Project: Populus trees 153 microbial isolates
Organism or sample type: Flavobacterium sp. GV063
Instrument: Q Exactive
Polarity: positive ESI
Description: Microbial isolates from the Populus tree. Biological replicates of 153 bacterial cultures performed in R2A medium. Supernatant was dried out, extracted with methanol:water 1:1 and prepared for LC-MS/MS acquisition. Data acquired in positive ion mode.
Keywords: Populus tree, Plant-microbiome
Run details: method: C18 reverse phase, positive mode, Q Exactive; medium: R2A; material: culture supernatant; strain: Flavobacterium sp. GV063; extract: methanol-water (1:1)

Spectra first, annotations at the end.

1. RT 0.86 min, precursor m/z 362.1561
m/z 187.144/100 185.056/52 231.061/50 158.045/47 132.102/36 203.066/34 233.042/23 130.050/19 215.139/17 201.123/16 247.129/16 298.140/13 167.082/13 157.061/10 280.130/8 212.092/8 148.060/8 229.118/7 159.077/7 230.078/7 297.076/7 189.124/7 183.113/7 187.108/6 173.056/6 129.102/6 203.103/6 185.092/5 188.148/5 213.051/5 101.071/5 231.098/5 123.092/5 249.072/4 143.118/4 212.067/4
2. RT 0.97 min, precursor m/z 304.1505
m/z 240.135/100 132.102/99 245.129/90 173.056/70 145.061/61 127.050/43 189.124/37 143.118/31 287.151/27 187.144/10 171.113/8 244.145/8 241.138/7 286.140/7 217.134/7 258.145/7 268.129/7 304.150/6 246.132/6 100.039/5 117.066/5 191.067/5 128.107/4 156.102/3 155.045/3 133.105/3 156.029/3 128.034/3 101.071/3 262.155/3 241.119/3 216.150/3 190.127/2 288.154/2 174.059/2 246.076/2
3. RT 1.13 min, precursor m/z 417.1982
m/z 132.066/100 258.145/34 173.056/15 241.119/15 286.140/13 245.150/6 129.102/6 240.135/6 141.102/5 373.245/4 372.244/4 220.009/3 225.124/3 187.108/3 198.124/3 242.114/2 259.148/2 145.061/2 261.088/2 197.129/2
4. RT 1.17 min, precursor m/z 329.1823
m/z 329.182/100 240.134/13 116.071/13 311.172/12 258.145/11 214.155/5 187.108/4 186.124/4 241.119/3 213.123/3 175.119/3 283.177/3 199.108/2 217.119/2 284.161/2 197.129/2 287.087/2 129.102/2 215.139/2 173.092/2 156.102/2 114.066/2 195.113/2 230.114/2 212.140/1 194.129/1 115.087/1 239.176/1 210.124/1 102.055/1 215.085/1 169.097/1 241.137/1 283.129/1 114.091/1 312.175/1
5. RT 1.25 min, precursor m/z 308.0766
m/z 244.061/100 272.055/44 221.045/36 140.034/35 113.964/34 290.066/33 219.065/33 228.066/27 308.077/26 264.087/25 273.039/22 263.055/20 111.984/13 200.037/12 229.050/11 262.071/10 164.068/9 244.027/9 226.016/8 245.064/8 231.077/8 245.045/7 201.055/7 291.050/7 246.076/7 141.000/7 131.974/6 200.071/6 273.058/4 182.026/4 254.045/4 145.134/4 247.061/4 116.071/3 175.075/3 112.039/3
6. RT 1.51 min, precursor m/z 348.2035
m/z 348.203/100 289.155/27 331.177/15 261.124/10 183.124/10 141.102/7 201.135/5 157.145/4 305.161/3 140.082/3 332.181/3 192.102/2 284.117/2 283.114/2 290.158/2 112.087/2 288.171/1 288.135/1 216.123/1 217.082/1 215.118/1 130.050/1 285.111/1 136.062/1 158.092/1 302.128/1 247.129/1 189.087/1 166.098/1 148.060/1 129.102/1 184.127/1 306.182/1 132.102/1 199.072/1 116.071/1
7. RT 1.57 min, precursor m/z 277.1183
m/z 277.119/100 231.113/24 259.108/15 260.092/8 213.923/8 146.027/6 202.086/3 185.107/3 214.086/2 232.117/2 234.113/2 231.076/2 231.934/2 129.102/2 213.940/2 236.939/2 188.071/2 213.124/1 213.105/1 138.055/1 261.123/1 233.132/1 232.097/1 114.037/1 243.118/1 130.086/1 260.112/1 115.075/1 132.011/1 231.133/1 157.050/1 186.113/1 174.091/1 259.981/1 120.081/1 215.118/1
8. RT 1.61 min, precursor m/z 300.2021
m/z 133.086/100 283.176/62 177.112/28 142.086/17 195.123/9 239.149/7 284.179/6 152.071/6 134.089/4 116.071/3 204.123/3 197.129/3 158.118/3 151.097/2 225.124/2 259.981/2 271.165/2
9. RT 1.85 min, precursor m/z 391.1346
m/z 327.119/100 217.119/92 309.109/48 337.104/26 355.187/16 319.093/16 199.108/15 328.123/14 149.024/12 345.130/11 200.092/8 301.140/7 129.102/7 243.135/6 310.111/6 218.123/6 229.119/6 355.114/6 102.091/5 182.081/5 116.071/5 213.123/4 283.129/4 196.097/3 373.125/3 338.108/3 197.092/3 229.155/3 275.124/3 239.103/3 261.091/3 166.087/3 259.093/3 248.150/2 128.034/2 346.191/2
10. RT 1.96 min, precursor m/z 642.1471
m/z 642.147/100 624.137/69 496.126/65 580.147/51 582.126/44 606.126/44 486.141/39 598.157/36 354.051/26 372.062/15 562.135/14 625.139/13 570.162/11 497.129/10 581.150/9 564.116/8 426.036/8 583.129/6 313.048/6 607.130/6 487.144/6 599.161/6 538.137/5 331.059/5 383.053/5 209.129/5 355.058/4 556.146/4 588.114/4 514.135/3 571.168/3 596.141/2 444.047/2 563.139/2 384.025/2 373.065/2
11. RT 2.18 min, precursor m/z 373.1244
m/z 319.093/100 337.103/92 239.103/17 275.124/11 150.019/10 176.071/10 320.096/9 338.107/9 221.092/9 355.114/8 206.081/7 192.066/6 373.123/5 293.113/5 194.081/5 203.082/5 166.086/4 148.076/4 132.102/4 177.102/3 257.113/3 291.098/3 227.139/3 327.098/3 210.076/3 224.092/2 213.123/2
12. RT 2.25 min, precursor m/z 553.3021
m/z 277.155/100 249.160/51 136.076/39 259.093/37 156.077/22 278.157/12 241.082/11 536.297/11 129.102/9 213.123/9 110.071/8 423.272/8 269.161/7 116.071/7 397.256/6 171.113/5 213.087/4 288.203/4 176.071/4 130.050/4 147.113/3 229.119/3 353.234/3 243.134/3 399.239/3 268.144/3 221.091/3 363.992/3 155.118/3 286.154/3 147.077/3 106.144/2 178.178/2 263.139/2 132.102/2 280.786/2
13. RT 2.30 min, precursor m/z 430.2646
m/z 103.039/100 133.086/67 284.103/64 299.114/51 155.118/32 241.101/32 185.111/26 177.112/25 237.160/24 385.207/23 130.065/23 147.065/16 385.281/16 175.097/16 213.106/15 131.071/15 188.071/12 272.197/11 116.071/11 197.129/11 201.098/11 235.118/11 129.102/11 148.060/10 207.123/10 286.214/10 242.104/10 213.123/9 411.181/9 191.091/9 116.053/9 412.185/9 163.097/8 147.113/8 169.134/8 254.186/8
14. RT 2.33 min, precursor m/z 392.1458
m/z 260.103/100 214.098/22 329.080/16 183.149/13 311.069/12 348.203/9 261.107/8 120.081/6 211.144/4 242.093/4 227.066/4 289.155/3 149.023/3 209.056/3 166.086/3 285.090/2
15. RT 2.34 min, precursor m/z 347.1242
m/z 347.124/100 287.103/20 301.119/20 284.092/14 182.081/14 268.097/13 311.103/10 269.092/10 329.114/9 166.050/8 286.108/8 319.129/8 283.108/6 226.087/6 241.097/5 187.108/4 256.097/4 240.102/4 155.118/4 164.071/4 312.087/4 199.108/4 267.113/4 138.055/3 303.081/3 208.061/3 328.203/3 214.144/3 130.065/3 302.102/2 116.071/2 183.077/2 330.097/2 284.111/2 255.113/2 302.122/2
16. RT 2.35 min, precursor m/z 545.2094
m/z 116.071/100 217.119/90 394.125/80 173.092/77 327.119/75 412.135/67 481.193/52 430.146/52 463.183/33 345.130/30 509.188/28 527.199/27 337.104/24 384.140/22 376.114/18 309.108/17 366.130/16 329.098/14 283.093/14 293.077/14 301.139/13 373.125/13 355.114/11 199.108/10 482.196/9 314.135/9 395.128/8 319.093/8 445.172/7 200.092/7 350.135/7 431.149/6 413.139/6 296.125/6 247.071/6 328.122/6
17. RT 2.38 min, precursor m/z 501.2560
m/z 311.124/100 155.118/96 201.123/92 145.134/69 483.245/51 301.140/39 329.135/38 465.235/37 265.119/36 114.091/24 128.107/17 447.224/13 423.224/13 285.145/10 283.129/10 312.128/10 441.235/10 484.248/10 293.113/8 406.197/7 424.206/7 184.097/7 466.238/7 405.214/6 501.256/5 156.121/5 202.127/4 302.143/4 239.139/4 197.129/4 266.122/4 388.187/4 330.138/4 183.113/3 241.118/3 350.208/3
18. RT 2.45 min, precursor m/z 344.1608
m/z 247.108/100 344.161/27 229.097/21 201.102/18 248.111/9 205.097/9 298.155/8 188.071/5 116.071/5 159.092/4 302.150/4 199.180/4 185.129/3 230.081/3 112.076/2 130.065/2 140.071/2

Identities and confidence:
1 (362.1561): C14H24N3O8+; most likely C14H23N3O8 as [M+H]+. No structure assigned.
Possible structures for C14H23N3O8 [M+H]+ (probability): Asp-Asp-Ile, CCC(C)C(NC(=O)C(CC(=O)O)NC(=O)C(N)CC(=O)O)C(=O)O, p=0.12; Asp-Asp-Leu, CC(C)CC(NC(=O)C(CC(=O)O)NC(=O)C(N)CC(=O)O)C(=O)O, p=0.07; not listed, p=0.81
Peak assignments: 101.071 C4H9N2O+; 123.092 C7H11N2+; 129.102 C6H13N2O+; 130.050 C5H8NO3+; 132.102 C6H14NO2+; 143.118 C7H15N2O+; 148.060 C5H10NO4+; 157.061 C6H9N2O3+; 158.045 C6H8NO4+; 159.077 C6H11N2O3+; 167.082 C8H11N2O2+; 173.056 C6H9N2O4+; 183.113 C9H15N2O2+; 185.056 C7H9N2O4+; 185.092 C8H13N2O3+; 187.108 C8H15N2O3+; 187.144 C9H19N2O2+; 189.124 C8H17N2O3+; 201.123 C9H17N2O3+; 203.066 C7H11N2O5+; 203.103 C8H15N2O4+; 212.067 C8H10N3O4+; 212.092 C10H14NO4+; 213.051 C8H9N2O5+; 215.139 C10H19N2O3+; 229.118 C10H17N2O4+; 230.078 C8H12N3O5+; 231.061 C8H11N2O6+; 231.098 C9H15N2O5+; 233.042 C7H9N2O7+; 247.129 C10H19N2O5+; 249.072 C8H13N2O7+; 280.130 C13H18N3O4+ (loss of CH6O4); 298.140 C13H20N3O5+ (loss of CH2O2 + H2O)
2 (304.1505): C12H22N3O6+; most likely C12H21N3O6 as [M+H]+. No structure assigned.
Peak assignments: 100.039 C4H6NO2+; 117.066 C4H9N2O2+; 127.050 C5H7N2O2+; 132.102 C6H14NO2+; 143.118 C7H15N2O+; 145.061 C5H9N2O3+; 171.113 C8H15N2O2+; 173.056 C6H9N2O4+; 187.144 C9H19N2O2+; 189.124 C8H17N2O3+; 191.067 C6H11N2O5+; 240.135 C11H18N3O3+ (loss of CH2O2 + H2O); 258.145 C11H20N3O4+ (loss of CH2O2); 268.129 C12H18N3O4+ (loss of 2 H2O); 286.140 C12H20N3O5+ (loss of H2O); 304.150 precursor
3 (417.1982): C17H29N4O8+; most likely C17H28N4O8 as [M+H]+. No structure assigned.
Possible structures for C17H28N4O8 [M+H]+ (probability): CCC(C)C(NC(=O)C(CC(=O)O)NC(=O)CN)C(=O)N1CC(O)CC1C(=O)O (in silico), p=0.15; not listed, p=0.85
Peak assignments: 129.102 C6H13N2O+; 132.066 C5H10NO3+; 141.102 C7H13N2O+; 173.056 C6H9N2O4+; 240.135 C11H18N3O3+; 241.119 C11H17N2O4+; 245.150 C11H21N2O4+; 258.145 C11H20N3O4+; 286.140 C12H20N3O5+
4 (329.1823): Best ion formula, uncertain: C14H25N4O5+.
Peak assignments: 102.055 C4H8NO2+; 114.066 C4H8N3O+; 114.091 C6H12NO+; 115.087 C5H11N2O+; 116.071 C5H10NO2+; 129.102 C6H13N2O+; 156.102 C8H14NO2+; 169.097 C8H13N2O2+; 173.092 C7H13N2O3+; 175.119 C6H15N4O2+; 186.124 C8H16N3O2+; 187.108 C8H15N2O3+; 194.129 C10H16N3O+; 195.113 C10H15N2O2+; 197.129 C10H17N2O2+; 199.108 C9H15N2O3+; 210.124 C10H16N3O2+; 212.140 C10H18N3O2+; 213.123 C10H17N2O3+; 214.155 C10H20N3O2+; 215.139 C10H19N2O3+; 217.119 C9H17N2O4+; 230.114 C9H16N3O4+ (loss of C5H9NO); 239.176 C13H23N2O2+ (loss of CH2N2O3); 240.134 C11H18N3O3+ (loss of C3H7NO2); 241.119 C11H17N2O4+ (loss of C3H8N2O); 258.145 C11H20N3O4+ (loss of C3H5NO); 283.129 C13H19N2O5+ (loss of CH6N2); 283.177 C13H23N4O3+ (loss of CH2O2); 284.161 C13H22N3O4+ (loss of CH3NO); 311.172 C14H23N4O4+ (loss of H2O); 329.182 precursor
5 (308.0766): C14H14NO7+; most likely C14H13NO7 as [M+H]+. No structure assigned.
Peak assignments: 140.034 C6H6NO3+; 200.071 C12H10NO2+; 201.055 C12H9O3+; 219.065 C12H11O4+ (loss of C2H3NO3); 221.045 C11H9O5+ (loss of C3H5NO2); 228.066 C13H10NO3+ (loss of CH4O4); 229.050 C13H9O4+ (loss of CH5NO3); 244.061 C13H10NO4+ (loss of CH2O2 + H2O); 245.045 C13H9O5+ (loss of CH5NO2); 246.076 C13H12NO4+ (loss of CH2O3); 254.045 C14H8NO4+ (loss of 3 H2O); 262.071 C13H12NO5+ (loss of CH2O2); 263.055 C13H11O6+ (loss of CH3NO); 264.087 C13H14NO5+ (loss of CO2); 272.055 C14H10NO5+ (loss of 2 H2O); 273.039 C14H9O6+ (loss of H2O + NH3); 290.066 C14H12NO6+ (loss of H2O); 291.050 C14H11O7+ (loss of NH3); 308.077 precursor
6 (348.2035): Level 4: C17H25N5O3 | [M+H]+.
Peak assignments: 112.087 C5H10N3+; 130.050 C5H8NO3+; 136.062 C5H6N5+; 140.082 C6H10N3O+; 141.102 C7H13N2O+; 157.145 C7H17N4+; 158.092 C6H12N3O2+; 183.124 C8H15N4O+; 192.102 C11H14NO2+; 201.135 C8H17N4O2+; 215.118 C13H15N2O+; 261.124 C14H17N2O3+ (loss of C3H9N3); 288.135 C15H18N3O3+ (loss of C2H8N2); 288.171 C16H22N3O2+ (loss of CH4N2O); 289.155 C16H21N2O3+ (loss of CH5N3); 305.161 C15H21N4O3+ (loss of C2H5N); 331.177 C17H23N4O3+ (loss of NH3); 348.203 precursor
7 (277.1183): Ion formula C14H17N2O4+; adduct and structure open.
Peak assignments: 129.102 C6H13N2O+; 130.086 C6H12NO2+; 138.055 C7H8NO2+; 185.107 C12H13N2+ (loss of C2H4O4); 188.071 C11H10NO2+ (loss of C3H7NO2); 202.086 C12H12NO2+ (loss of C2H5NO2); 214.086 C13H12NO2+ (loss of CH5NO2); 231.076 C12H11N2O3+ (loss of C2H6O); 231.113 C13H15N2O2+ (loss of CH2O2); 232.097 C13H14NO3+ (loss of CH3NO); 234.113 C13H16NO3+ (loss of HNCO); 259.108 C14H15N2O3+ (loss of H2O); 260.092 C14H14NO4+ (loss of NH3); 277.119 precursor
8 (300.2021): Best structure, with high confidence: Hexaethylene glycol, OCCOCCOCCOCCOCCOCCO (C12H26O7, [M+NH4]+). Likely class: Organooxygen compounds.
Possible structures for C12H26O7 [M+NH4]+ (probability): Hexaethylene glycol, OCCOCCOCCOCCOCCOCCO, p=0.96; not listed, p=0.04
Peak assignments: 133.086 C6H13O3+ (piece *CCOCCOCCO); 152.071 C8H10NO2+; 195.123 C8H19O5+ (piece *OCCOCCOCCOCCO); 239.149 C10H23O6+ (piece *OCCOCCOCCOCCOCCO); 283.176 C12H27O7+ (loss of NH3)
9 (391.1346): C15H23N2O10+; most likely C15H22N2O10 as [M+H]+. No structure assigned.
Peak assignments: 102.091 C5H12NO+; 116.071 C5H10NO2+; 129.102 C6H13N2O+; 149.024 C8H5O3+; 182.081 C9H12NO3+; 199.108 C9H15N2O3+; 200.092 C9H14NO4+; 217.119 C9H17N2O4+; 229.119 C10H17N2O4+; 243.135 C11H19N2O4+; 301.140 C13H21N2O6+ (loss of C2H2O4); 309.109 C14H17N2O6+ (loss of CH6O4); 319.093 C15H15N2O6+ (loss of H8O4); 327.119 C14H19N2O7+ (loss of CH2O2 + H2O); 337.104 C15H17N2O7+ (loss of 3 H2O); 345.130 C14H21N2O8+ (loss of CH2O2); 355.114 C15H19N2O8+ (loss of 2 H2O)
10 (642.1471): Formula only (level 4): ion C25H31F3NO13S+; adduct uncertain.
Peak assignments: 354.051 C8H17FNO11S+; 372.062 C8H19FNO12S+; 426.036 C13H16NO13S+; 556.146 C22H29F3NO10S+ (loss of C3H2O3); 564.116 C23H25F3NO10S+ (loss of C2H6O3); 580.147 C24H29F3NO10S+ (loss of CH2O3); 582.126 C23H27F3NO11S+ (loss of C2H4O2); 588.114 C25H25F3NO10S+ (loss of 3 H2O); 598.157 C24H31F3NO11S+ (loss of CO2); 606.126 C25H27F3NO11S+ (loss of 2 H2O); 624.137 C25H29F3NO12S+ (loss of H2O); 642.147 precursor
11 (373.1244): Ion formula C15H21N2O9+; adduct and structure open.
Peak assignments: 132.102 C6H14NO2+; 148.076 C9H10NO+; 150.019 C7H4NO3+; 166.086 C9H12NO2+; 176.071 C10H10NO2+; 192.066 C10H10NO3+; 194.081 C10H12NO3+; 203.082 C11H11N2O2+; 206.081 C11H12NO3+; 221.092 C11H13N2O3+; 239.103 C11H15N2O4+; 275.124 C11H19N2O6+ (loss of C4H2O3); 293.113 C14H17N2O5+ (loss of CH4O4); 319.093 C15H15N2O6+ (loss of 3 H2O); 337.103 C15H17N2O7+ (loss of 2 H2O); 355.114 C15H19N2O8+ (loss of H2O); 373.123 precursor
12 (553.3021): Ion formula C30H41N4O6+; adduct and structure open.
Peak assignments: 110.071 C5H8N3+; 116.071 C5H10NO2+; 129.102 C6H13N2O+; 136.076 C8H10NO+; 156.077 C6H10N3O2+; 171.113 C8H15N2O2+; 213.087 C9H13N2O4+; 213.123 C10H17N2O3+; 241.082 C10H13N2O5+; 249.160 C14H21N2O2+; 259.093 C10H15N2O6+; 269.161 C12H21N4O3+; 277.155 C15H21N2O3+
13 (430.2646): Ion formula C18H40NO10+; adduct and structure open.
Peak assignments: 103.039 C4H7O3+; 131.071 C6H11O3+; 133.086 C6H13O3+; 147.065 C6H11O4+; 163.097 C7H15O4+; 175.097 C8H15O4+; 177.112 C8H17O4+; 188.071 C11H10NO2+; 191.091 C8H15O5+; 207.123 C9H19O5+; 235.118 C10H19O6+; 385.207 C16H33O10+ (loss of C2H7N)
14 (392.1458): C18H22N3O7+; most likely C18H21N3O7 as [M+H]+. No structure assigned.
Possible structures for C18H21N3O7 [M+H]+ (probability): O=C(NC(Cc1ccccc1)C(=O)O)c1cn(C2OC(CO)C(O)C2O)cn1 (in silico), p=0.12; not listed, p=0.88
Peak assignments: 120.081 C8H10N+; 214.098 C12H12N3O+; 260.103 C13H14N3O3+
15 (347.1242): C17H19N2O6+; most likely C17H18N2O6 as [M+H]+. No structure assigned.
Peak assignments: 116.071 C5H10NO2+; 130.065 C9H8N+; 138.055 C7H8NO2+; 164.071 C9H10NO2+; 166.050 C8H8NO3+; 182.081 C9H12NO3+; 183.077 C8H11N2O3+; 199.108 C9H15N2O3+; 208.061 C10H10NO4+; 226.087 C14H12NO2+; 240.102 C15H14NO2+; 241.097 C14H13N2O2+; 255.113 C15H15N2O2+ (loss of C2H4O4); 256.097 C15H14NO3+ (loss of C2H5NO3); 267.113 C16H15N2O2+ (loss of CH4O4); 268.097 C16H14NO3+ (loss of CH5NO3); 269.092 C15H13N2O3+ (loss of C2H6O3); 283.108 C16H15N2O3+ (loss of CH2O2 + H2O); 284.092 C16H14NO4+ (loss of CH5NO2); 286.108 C16H16NO4+ (loss of CH3NO2); 287.103 C15H15N2O4+ (loss of C2H4O2); 301.119 C16H17N2O4+ (loss of CH2O2); 302.102 C16H16NO5+ (loss of CH3NO); 311.103 C17H15N2O4+ (loss of 2 H2O); 312.087 C17H14NO5+ (loss of H2O + NH3); 319.129 C16H19N2O5+ (loss of CO); 329.114 C17H17N2O5+ (loss of H2O); 330.097 C17H16NO6+ (loss of NH3); 347.124 precursor
16 (545.2094): C22H33N4O12+; most likely C22H32N4O12 as [M+H]+. No structure assigned.
Peak assignments: 116.071 C5H10NO2+; 173.092 C7H13N2O3+; 199.108 C9H15N2O3+; 200.092 C9H14NO4+; 217.119 C9H17N2O4+; 247.071 C12H11N2O4+; 283.093 C12H15N2O6+; 293.077 C13H13N2O6+; 296.125 C13H18N3O5+; 301.139 C13H21N2O6+; 309.108 C14H17N2O6+; 314.135 C13H20N3O6+; 319.093 C15H15N2O6+; 327.119 C14H19N2O7+; 329.098 C13H17N2O8+; 337.104 C15H17N2O7+; 345.130 C14H21N2O8+; 350.135 C16H20N3O6+; 355.114 C15H19N2O8+; 366.130 C16H20N3O7+; 373.125 C15H21N2O9+; 376.114 C19H20O8+•; 384.140 C16H22N3O8+; 394.125 C17H20N3O8+; 412.135 C17H22N3O9+; 430.146 C17H24N3O10+; 481.193 C21H29N4O9+ (loss of CH2O2 + H2O); 509.188 C22H29N4O10+ (loss of 2 H2O); 527.199 C22H31N4O11+ (loss of H2O)
17 (501.2560): C22H37N4O9+; most likely C22H36N4O9 as [M+H]+. No structure assigned.
Peak assignments: 114.091 C6H12NO+; 128.107 C7H14NO+; 145.134 C7H17N2O+; 155.118 C8H15N2O+; 184.097 C9H14NO3+; 201.123 C9H17N2O3+; 239.139 C12H19N2O3+; 265.119 C13H17N2O4+; 283.129 C13H19N2O5+; 285.145 C13H21N2O5+; 293.113 C14H17N2O5+; 301.140 C13H21N2O6+; 311.124 C14H19N2O6+; 329.135 C14H21N2O7+; 406.197 C20H28N3O6+ (loss of C2H9NO3); 423.224 C20H31N4O6+ (loss of C2H6O3); 441.235 C20H33N4O7+ (loss of C2H4O2); 447.224 C22H31N4O6+ (loss of 3 H2O); 465.235 C22H33N4O7+ (loss of 2 H2O); 483.245 C22H35N4O8+ (loss of H2O); 501.256 precursor
18 (344.1608): C18H22N3O4+; most likely C18H21N3O4 as [M+H]+. No structure assigned.
Peak assignments: 116.071 C5H10NO2+; 159.092 C10H11N2+; 188.071 C11H10NO2+; 201.102 C12H13N2O+; 205.097 C11H13N2O2+; 229.097 C13H13N2O2+; 247.108 C13H15N2O3+ (loss of C5H7NO); 298.155 C17H20N3O2+ (loss of CH2O2); 302.150 C16H20N3O3+ (loss of C2H2O); 344.161 precursor
